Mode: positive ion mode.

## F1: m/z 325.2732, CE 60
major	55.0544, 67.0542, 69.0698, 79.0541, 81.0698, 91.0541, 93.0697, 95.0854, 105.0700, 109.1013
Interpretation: Ion formula C20H37O3+; adduct and structure open. (p = 0.99). Eluted at 8.3 min.
Peak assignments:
55.0544 C4H7+
67.0542 C5H7+
69.0698 C5H9+
79.0541 C6H7+
81.0698 C6H9+
91.0541 C7H7+
93.0697 C7H9+
95.0854 C7H11+
105.0700 C8H9+
109.1013 C8H13+

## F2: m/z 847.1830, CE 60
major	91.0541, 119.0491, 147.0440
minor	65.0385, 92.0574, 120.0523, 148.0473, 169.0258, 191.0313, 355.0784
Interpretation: Ion C43H36NaO17+, likely [M+Na]+ of C43H36O17; structure open. Class: Flavonoids. (p = 0.97). Eluted at 8.5 min.
Peak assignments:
65.0385 C5H5+
91.0541 C7H7+
119.0491 C8H7O+
147.0440 C9H7O2+
169.0258 C9H6NaO2+
355.0784 C17H16NaO7+
Chance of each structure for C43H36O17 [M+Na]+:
CC(=O)OC1C(COC(=O)C=Cc2ccc(O)cc2)OC(Oc2c(-c3ccc(O)cc3)oc3cc(O)cc(O)c3c2=O)C(OC(=O)C=Cc2ccc(O)cc2)C1OC(C)=O (0.44)
CC(=O)OC1C(Oc2c(-c3ccc(O)cc3)oc3cc(O)cc(O)c3c2=O)OC(COC(=O)C=Cc2ccc(O)cc2)C(OC(=O)C=Cc2ccc(O)cc2)C1OC(C)=O (0.15)
CC(=O)OCC1OC(Oc2c(-c3ccc(O)cc3)oc3cc(O)cc(O)c3c2=O)C(OC(=O)C=Cc2ccc(O)cc2)C(OC(C)=O)C1OC(=O)C=Cc1ccc(O)cc1 (0.13)
CC(=O)OC1C(Oc2cc(O)c3c(=O)c(O)c(-c4ccc(O)cc4)oc3c2)OC(COC(=O)C=Cc2ccc(O)cc2)C(OC(=O)C=Cc2ccc(O)cc2)C1OC(C)=O (0.03)
not listed (0.25)

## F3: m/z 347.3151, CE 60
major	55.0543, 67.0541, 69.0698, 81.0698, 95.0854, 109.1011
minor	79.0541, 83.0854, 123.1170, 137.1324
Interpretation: Ion C20H43O4+, likely [M+H]+ of C20H42O4; structure open. (p = 0.91). Eluted at 8.6 min.
Peak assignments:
55.0543 C4H7+
67.0541 C5H7+
69.0698 C5H9+
79.0541 C6H7+
81.0698 C6H9+
83.0854 C6H11+
95.0854 C7H11+
109.1011 C8H13+
123.1170 C9H15+
137.1324 C10H17+

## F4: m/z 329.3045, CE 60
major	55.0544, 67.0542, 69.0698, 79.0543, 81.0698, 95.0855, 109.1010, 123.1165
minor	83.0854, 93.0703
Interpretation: Ion C20H41O3+, likely [M+H]+ of C20H40O3; structure open. (p = 0.75). Eluted at 8.6 min.
Peak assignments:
55.0544 C4H7+
67.0542 C5H7+
69.0698 C5H9+
79.0543 C6H7+
81.0698 C6H9+
83.0854 C6H11+
93.0703 C7H9+
95.0855 C7H11+
109.1010 C8H13+
123.1165 C9H15+

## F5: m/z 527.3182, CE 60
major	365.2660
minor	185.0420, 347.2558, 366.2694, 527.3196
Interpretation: Ion C26H48NaO9+, likely [M+Na]+ of C26H48O9; structure open. (p = 0.96). Eluted at 8.6 min.
Peak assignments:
347.2558 C20H36NaO3+
365.2660 C20H38NaO4+
527.3196 precursor

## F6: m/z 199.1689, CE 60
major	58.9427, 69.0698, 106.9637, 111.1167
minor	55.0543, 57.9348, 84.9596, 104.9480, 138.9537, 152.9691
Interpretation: Ion formula C12H23O2+; adduct and structure open. (p = 1.00). Eluted at 8.7 min.
Peak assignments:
55.0543 C4H7+
69.0698 C5H9+
111.1167 C8H15+ (loss of C4H8O2)

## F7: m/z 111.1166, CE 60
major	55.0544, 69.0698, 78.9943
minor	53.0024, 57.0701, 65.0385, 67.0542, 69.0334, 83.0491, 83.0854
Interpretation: Ion formula C8H15+; adduct and structure open. (p = 1.00). Eluted at 8.7 min.
Peak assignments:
55.0544 C4H7+ (loss of C4H8)
67.0542 C5H7+ (loss of C3H8)
69.0698 C5H9+ (loss of C3H6)
83.0854 C6H11+ (loss of C2H4)
Chance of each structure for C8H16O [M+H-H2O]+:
Octanal, CCCCCCCC=O (0.14)
1-Octen-3-ol, C=CC(O)CCCCC (0.06)
2-Octen-4-ol, CC=CC(O)CCCC (0.05)
3-Octen-2-ol, CCCCC=CC(C)O (0.04)
not listed (0.71)

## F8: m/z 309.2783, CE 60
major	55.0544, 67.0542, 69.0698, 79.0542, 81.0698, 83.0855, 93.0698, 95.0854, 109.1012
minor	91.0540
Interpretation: Ion formula C20H37O2+; adduct and structure open. (p = 1.00). Eluted at 8.7 min.
Peak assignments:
55.0544 C4H7+
67.0542 C5H7+
69.0698 C5H9+
79.0542 C6H7+
81.0698 C6H9+
83.0855 C6H11+
91.0540 C7H7+
93.0698 C7H9+
95.0854 C7H11+
109.1012 C8H13+

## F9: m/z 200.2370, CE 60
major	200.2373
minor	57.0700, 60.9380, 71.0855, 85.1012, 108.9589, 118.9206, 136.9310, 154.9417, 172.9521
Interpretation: Ion formula C13H30N+; adduct and structure open. Class: Organonitrogen compounds. (p = 1.00). Eluted at 8.7 min.
Peak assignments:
57.0700 C4H9+
71.0855 C5H11+
85.1012 C6H13+
200.2373 precursor

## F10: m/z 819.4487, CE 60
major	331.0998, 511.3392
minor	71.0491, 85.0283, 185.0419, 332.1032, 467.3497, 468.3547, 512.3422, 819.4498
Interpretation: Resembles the [M+Na]+ spectrum of Glucopyranose, 1-O-[(2alpha,3beta,5xi,9xi,18xi,19alpha)-2,3,19-trihydroxy-28-oxoolean-12-en-28-yl]- (CC1(C)CCC2(C(=O)OC3OC(CO)C(O)C(O)C3O)CCC3(C)C(=CCC4C5(C)CC(O)C(O)C(C)(C)C5CCC43C)C2C1O, m/z 673.3922); the precursor differs by +C6H10O4. Formula C42H68O14, [M+Na]+. The formula is firmer than the structure. Eluted at 8.9 min.
Peak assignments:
71.0491 C4H7O+
85.0283 C4H5O2+
185.0419 C6H10NaO5+
331.0998 C12H20NaO9+
467.3497 C29H48NaO3+
511.3392 C30H48NaO5+
819.4498 precursor

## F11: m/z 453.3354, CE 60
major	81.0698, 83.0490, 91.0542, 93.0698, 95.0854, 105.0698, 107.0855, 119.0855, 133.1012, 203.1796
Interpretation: Ion formula C30H45O3+; adduct and structure open. Class: Prenol lipids. (p = 1.00). Eluted at 8.9 min.
Peak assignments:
81.0698 C6H9+
83.0490 C5H7O+
91.0542 C7H7+
93.0698 C7H9+
95.0854 C7H11+
105.0698 C8H9+
107.0855 C8H11+
119.0855 C9H11+
133.1012 C10H13+
203.1796 C15H23+

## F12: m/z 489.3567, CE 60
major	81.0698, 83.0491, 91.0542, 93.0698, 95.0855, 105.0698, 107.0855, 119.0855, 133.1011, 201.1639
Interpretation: Ion formula C30H49O5+; adduct and structure open. Class: Prenol lipids. (p = 1.00). Eluted at 8.9 min.
Peak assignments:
81.0698 C6H9+
83.0491 C5H7O+
91.0542 C7H7+
93.0698 C7H9+
95.0855 C7H11+
105.0698 C8H9+
107.0855 C8H11+
119.0855 C9H11+
133.1011 C10H13+
201.1639 C15H21+

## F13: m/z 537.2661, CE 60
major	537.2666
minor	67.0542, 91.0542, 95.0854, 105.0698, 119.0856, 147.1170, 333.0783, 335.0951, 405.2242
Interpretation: Ion C26H42NaO10+, likely [M+Na]+ of C26H42O10; structure open. Class: Prenol lipids. (p = 0.93). Eluted at 8.9 min.
Peak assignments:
67.0542 C5H7+
91.0542 C7H7+
95.0854 C7H11+
105.0698 C8H9+
119.0856 C9H11+
147.1170 C11H15+
333.0783 C11H18NaO10+
335.0951 C11H20NaO10+
405.2242 C21H34NaO6+
537.2666 precursor

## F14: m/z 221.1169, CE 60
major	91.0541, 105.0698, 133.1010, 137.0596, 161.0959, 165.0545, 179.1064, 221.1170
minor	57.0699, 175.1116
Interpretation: Ion formula C13H17O3+; adduct and structure open. (p = 1.00). Eluted at 8.9 min.
Peak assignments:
57.0699 C4H9+
91.0541 C7H7+
105.0698 C8H9+
133.1010 C10H13+ (loss of C3H4O3)
137.0596 C8H9O2+ (loss of C5H8O)
161.0959 C11H13O+ (loss of C2H4O2)
165.0545 C9H9O3+ (loss of C4H8)
175.1116 C12H15O+ (loss of CH2O2)
179.1064 C11H15O2+ (loss of C2H2O)
221.1170 precursor

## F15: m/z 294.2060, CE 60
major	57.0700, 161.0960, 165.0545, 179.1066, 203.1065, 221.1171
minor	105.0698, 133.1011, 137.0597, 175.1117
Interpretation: Ion formula C17H28NO3+; adduct and structure open. (p = 1.00). Eluted at 9.0 min.
Peak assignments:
57.0700 C4H9+
105.0698 C8H9+
133.1011 C10H13+
137.0597 C8H9O2+
161.0960 C11H13O+
165.0545 C9H9O3+
175.1117 C12H15O+
179.1066 C11H15O2+
221.1171 C13H17O3+ (loss of C4H11N)

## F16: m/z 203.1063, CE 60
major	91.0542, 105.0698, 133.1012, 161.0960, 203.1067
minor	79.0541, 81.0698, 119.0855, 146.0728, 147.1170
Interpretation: Ion formula C13H15O2+; adduct and structure open. (p = 1.00). Eluted at 9.0 min.
Peak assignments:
79.0541 C6H7+
81.0698 C6H9+
91.0542 C7H7+
105.0698 C8H9+ (loss of C5H6O2)
119.0855 C9H11+ (loss of C4H4O2)
133.1012 C10H13+ (loss of C3H2O2)
146.0728 C10H10O+•
147.1170 C11H15+ (loss of C2O2)
161.0960 C11H13O+ (loss of C2H2O)
203.1067 precursor

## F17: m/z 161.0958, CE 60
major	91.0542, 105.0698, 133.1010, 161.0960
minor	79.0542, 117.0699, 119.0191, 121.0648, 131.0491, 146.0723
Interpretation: Ion formula C11H13O+; adduct and structure open. Possibly formed in the source. (p = 0.98). Eluted at 9.0 min.
Peak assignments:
79.0542 C6H7+ (loss of C5H6O)
91.0542 C7H7+ (loss of C4H6O)
105.0698 C8H9+ (loss of C3H4O)
117.0699 C9H9+ (loss of C2H4O)
121.0648 C8H9O+ (loss of C3H4)
131.0491 C9H7O+ (loss of C2H6)
133.1010 C10H13+ (loss of CO)
146.0723 C10H10O+•
161.0960 precursor

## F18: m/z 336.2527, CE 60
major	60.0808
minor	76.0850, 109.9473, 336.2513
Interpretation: Ion formula C20H34NO3+; adduct and structure open. (p = 0.95). Eluted at 9.0 min.
Peak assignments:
60.0808 C3H10N+
336.2513 precursor
Chance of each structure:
Tripterifordin, CC1(O)CC23CCC4C5(C)CCCC4(COC5=O)C2CCC1C3 as [M+NH4]+ (0.24)
4-(4-hexoxybenzoyl)oxybutyl-trimethylazanium, CCCCCCOc1ccc(C(=O)OCCCC[N+](C)(C)C)cc1 as [M]+ (0.03)
not listed (0.73)

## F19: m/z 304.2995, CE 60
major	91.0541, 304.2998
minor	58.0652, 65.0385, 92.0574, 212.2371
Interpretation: Ion formula C21H38N+; adduct and structure open. Class: Benzene and substituted derivatives. (p = 1.00). Eluted at 9.0 min.
Peak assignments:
58.0652 C3H8N+
65.0385 C5H5+
91.0541 C7H7+
212.2371 C14H30N+ (loss of C7H8)
304.2998 precursor

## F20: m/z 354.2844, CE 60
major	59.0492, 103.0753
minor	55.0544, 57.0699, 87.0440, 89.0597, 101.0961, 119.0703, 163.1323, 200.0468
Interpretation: Ion C17H40NO6+, likely [M+NH4]+ of C17H36O6; structure open. Class: Organooxygen compounds. (p = 0.94). Eluted at 9.0 min.
Peak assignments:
57.0699 C4H9+
59.0492 C3H7O+
87.0440 C4H7O2+
89.0597 C4H9O2+
101.0961 C6H13O+
103.0753 C5H11O2+
119.0703 C5H11O3+
Chance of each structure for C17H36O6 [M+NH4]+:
CCCCOCCOCCOCOCCOCCOCCCC (0.42)
not listed (0.58)

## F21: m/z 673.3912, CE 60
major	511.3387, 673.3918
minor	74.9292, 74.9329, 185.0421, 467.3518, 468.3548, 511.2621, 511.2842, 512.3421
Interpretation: Ion C36H58NaO10+, likely [M+Na]+ of C36H58O10; structure open. Class: Prenol lipids. (p = 0.97). Eluted at 9.0 min.
Peak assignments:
185.0421 C6H10NaO5+
467.3518 C31H47O3+
511.3387 C30H48NaO5+
673.3918 precursor
Chance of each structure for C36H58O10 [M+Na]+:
Pedunculoside, CC1CCC2(C(=O)OC3OC(CO)C(O)C(O)C3O)CCC3(C)C(=CCC4C5(C)CCC(O)C(C)(CO)C5CCC43C)C2C1(C)O (0.07)
CC1C(CO)CCC2(C(=O)OC3OC(CO)C(O)C(O)C3O)CCC3(C)C(=CCC4C5(C)CC(O)C(O)C(C)(C)C5CCC43C)C12 (0.04)
Rosamultin, CC1CCC2(C(=O)OC3OC(CO)C(O)C(O)C3O)CCC3(C)C(=CCC4C5(C)CC(O)C(O)C(C)(C)C5CCC43C)C2C1(C)O (0.03)
not listed (0.86)

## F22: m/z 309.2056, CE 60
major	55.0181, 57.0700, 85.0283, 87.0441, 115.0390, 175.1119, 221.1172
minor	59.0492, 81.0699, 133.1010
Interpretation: Ion formula C18H29O4+; adduct and structure open. (p = 0.97). Eluted at 9.1 min.
Peak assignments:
55.0181 C3H3O+
57.0700 C4H9+
59.0492 C3H7O+
81.0699 C6H9+
85.0283 C4H5O2+
87.0441 C4H7O2+
115.0390 C5H7O3+
133.1010 C10H13+
175.1119 C12H15O+
221.1172 C13H17O3+ (loss of C5H12O)

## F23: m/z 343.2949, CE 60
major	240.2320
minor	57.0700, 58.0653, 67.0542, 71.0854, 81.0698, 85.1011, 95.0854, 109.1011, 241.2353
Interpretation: [M+H]+ of Lauramidopropyl betaine (C19H38N2O3); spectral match. CCCCCCCCCCCC(=O)NCCC[N+](C)(C)CC(=O)[O-] Branching and double-bond position are not determined by this spectrum. Belongs to Organic acids and derivatives / Carboxylic acids and derivatives. Eluted at 9.3 min.
Peak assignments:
57.0700 C4H9+
58.0653 C3H8N+
67.0542 C5H7+
71.0854 C5H11+
81.0698 C6H9+
85.1011 C6H13+
95.0854 C7H11+
109.1011 C8H13+
240.2320 C15H30NO+

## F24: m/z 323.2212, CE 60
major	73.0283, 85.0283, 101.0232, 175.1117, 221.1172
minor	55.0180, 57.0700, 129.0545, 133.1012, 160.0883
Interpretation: Ion C19H31O4+, likely [M+H]+ of C19H30O4; structure open. (p = 0.89). Eluted at 9.3 min.
Peak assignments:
55.0180 C3H3O+
57.0700 C4H9+
73.0283 C3H5O2+
85.0283 C4H5O2+
101.0232 C4H5O3+
129.0545 C6H9O3+
133.1012 C10H13+
160.0883 C11H12O+•
175.1117 C12H15O+
221.1172 C13H17O3+

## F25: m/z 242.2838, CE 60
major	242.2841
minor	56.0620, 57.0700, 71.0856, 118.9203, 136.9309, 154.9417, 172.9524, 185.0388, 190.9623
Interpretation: Ion formula C16H36N+; adduct and structure open. Class: Organonitrogen compounds. (p = 1.00). Eluted at 9.4 min.
Peak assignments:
57.0700 C4H9+
71.0856 C5H11+
242.2841 precursor

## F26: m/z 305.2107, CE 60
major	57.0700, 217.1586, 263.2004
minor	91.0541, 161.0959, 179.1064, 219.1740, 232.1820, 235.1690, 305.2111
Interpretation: Ion formula C19H29O3+; adduct and structure open. (p = 0.99). Eluted at 9.5 min.
Peak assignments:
57.0700 C4H9+
91.0541 C7H7+
161.0959 C11H13O+
179.1064 C11H15O2+
217.1586 C15H21O+ (loss of C4H8O2)
219.1740 C15H23O+ (loss of C4H6O2)
235.1690 C15H23O2+ (loss of C4H6O)
263.2004 C17H27O2+ (loss of C2H2O)
305.2111 precursor

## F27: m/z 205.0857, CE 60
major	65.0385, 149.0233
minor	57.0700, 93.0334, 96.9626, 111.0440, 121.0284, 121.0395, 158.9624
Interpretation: Best structure, with high confidence: Monobutyl phthalate, CCCCOC(=O)c1ccccc1C(=O)O (C12H14O4, [M+H-H2O]+). Class: Benzene and substituted derivatives. (p = 0.93). Eluted at 9.5 min.
Peak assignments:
57.0700 C4H9+ (piece *CCCC)
65.0385 C5H5+
93.0334 C6H5O+
121.0284 C7H5O2+ (piece *c1ccccc1C(=O)O)
149.0233 C8H5O3+ (piece *C(=O)c1ccccc1C(=O)O)
Chance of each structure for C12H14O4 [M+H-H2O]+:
Monobutyl phthalate, CCCCOC(=O)c1ccccc1C(=O)O (0.93)
not listed (0.07)

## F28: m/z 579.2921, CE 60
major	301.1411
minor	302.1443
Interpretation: Ion formula C32H44NaO8+; adduct and structure open. (p = 0.91). Eluted at 9.5 min.
Peak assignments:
301.1411 C16H22NaO4+

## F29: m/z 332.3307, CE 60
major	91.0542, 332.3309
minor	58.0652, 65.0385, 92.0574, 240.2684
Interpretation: Ion formula C23H42N+; adduct and structure open. Class: Benzene and substituted derivatives. (p = 1.00). Eluted at 9.5 min.
Peak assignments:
58.0652 C3H8N+
65.0385 C5H5+
91.0542 C7H7+
240.2684 C16H34N+ (loss of C7H8)
332.3309 precursor

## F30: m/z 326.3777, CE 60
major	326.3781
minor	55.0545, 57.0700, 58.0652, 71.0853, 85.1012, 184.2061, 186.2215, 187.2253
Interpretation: Ion formula C22H48N+; adduct and structure open. Class: Organonitrogen compounds. (p = 1.00). Eluted at 9.7 min.
Peak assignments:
57.0700 C4H9+
58.0652 C3H8N+
71.0853 C5H11+
85.1012 C6H13+
184.2061 C12H26N+
186.2215 C12H28N+
326.3781 precursor

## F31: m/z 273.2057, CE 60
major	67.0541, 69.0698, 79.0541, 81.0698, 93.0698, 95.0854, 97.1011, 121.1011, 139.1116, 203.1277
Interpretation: Ion C15H29O4+, likely [M+H]+ of C15H28O4; structure open. Class: Fatty Acyls. (p = 0.99). Eluted at 9.8 min.
Peak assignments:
67.0541 C5H7+
69.0698 C5H9+
79.0541 C6H7+
81.0698 C6H9+
93.0698 C7H9+
95.0854 C7H11+
97.1011 C7H13+
121.1011 C9H13+
139.1116 C9H15O+
203.1277 C10H19O4+ (loss of C5H10)
Chance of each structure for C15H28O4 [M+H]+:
10-O-butyl 1-O-methyl decanedioate, CCCCOC(=O)CCCCCCCCC(=O)OC (0.48)
not listed (0.52)

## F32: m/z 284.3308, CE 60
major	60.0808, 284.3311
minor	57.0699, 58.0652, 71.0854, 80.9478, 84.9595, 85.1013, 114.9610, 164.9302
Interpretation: Ion C19H42N+, likely [M]+ of C19H42N; structure open. Class: Organonitrogen compounds. (p = 0.99). Eluted at 9.8 min.
Peak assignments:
57.0699 C4H9+
58.0652 C3H8N+
60.0808 C3H10N+
71.0854 C5H11+
284.3311 precursor
Chance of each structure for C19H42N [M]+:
cetrimonium, CCCCCCCCCCCCCCCC[N+](C)(C)C (0.17)
not listed (0.83)

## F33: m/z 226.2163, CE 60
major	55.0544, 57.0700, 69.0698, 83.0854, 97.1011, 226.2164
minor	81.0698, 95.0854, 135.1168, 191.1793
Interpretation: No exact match. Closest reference: FA 18:1 amide ([M+H]+ 282.2791), shifted by -56.0626 (-C4H8). So [M+H]+ of C14H27NO. Reads as C4H8 fewer (shorter chain). Eluted at 9.8 min.
Peak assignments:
55.0544 C4H7+
57.0700 C4H9+
69.0698 C5H9+
81.0698 C6H9+
83.0854 C6H11+
95.0854 C7H11+
97.1011 C7H13+
191.1793 C14H23+ (loss of H2O + NH3)
226.2164 precursor

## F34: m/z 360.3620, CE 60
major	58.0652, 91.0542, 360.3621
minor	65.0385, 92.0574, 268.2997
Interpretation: Ion formula C25H46N+; adduct and structure open. Class: Benzene and substituted derivatives. (p = 1.00). Eluted at 9.9 min.
Peak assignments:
58.0652 C3H8N+
65.0385 C5H5+
91.0542 C7H7+
268.2997 C18H38N+ (loss of C7H8)
360.3621 precursor

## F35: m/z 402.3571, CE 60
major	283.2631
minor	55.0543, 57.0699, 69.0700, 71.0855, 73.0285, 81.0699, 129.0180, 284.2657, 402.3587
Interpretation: Ion formula C23H48NO4+; adduct and structure open. (p = 0.99). Eluted at 9.9 min.
Peak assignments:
57.0699 C4H9+
69.0700 C5H9+
71.0855 C5H11+
73.0285 C3H5O2+
81.0699 C6H9+
283.2631 C18H35O2+
402.3587 precursor

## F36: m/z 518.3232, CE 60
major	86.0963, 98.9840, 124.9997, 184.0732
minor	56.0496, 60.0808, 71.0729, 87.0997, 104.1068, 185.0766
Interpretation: Lipid: LPC 18:3 (C26H48NO7P, [M+H]+). Eluted at 10.0 min.
Peak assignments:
60.0808 C3H10N+
86.0963 C5H12N+
98.9840 H4O4P+
104.1068 C5H14NO+
124.9997 C2H6O4P+
184.0732 C5H15NO4P+

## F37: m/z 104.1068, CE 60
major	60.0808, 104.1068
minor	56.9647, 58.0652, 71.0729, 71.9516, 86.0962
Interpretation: Ion formula C5H14NO+; adduct and structure open. Class: Organonitrogen compounds. Possibly formed in the source. (p = 1.00). Eluted at 10.0 min.
Peak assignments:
58.0652 C3H8N+ (loss of C2H6O)
60.0808 C3H10N+ (loss of C2H4O)
86.0962 C5H12N+ (loss of H2O)
104.1068 precursor

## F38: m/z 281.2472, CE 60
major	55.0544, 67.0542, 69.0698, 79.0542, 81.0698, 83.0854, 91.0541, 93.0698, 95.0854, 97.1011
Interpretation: FA 18:2, C18H32O2, [M+H]+ (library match). The chain is known only by its carbons and double bonds. Compound class: fatty acid. Eluted at 10.0 min.
Peak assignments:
55.0544 C4H7+
67.0542 C5H7+
69.0698 C5H9+
79.0542 C6H7+
81.0698 C6H9+
83.0854 C6H11+
91.0541 C7H7+
93.0698 C7H9+
95.0854 C7H11+
97.1011 C7H13+

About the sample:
Organism or sample type: Quercus ilex
Acquired on: Thermo Q Exactive Orbitrap
Material: leaf
Method: positive mode
Treatment: control (watered, not inoculated)
Time: day 12
This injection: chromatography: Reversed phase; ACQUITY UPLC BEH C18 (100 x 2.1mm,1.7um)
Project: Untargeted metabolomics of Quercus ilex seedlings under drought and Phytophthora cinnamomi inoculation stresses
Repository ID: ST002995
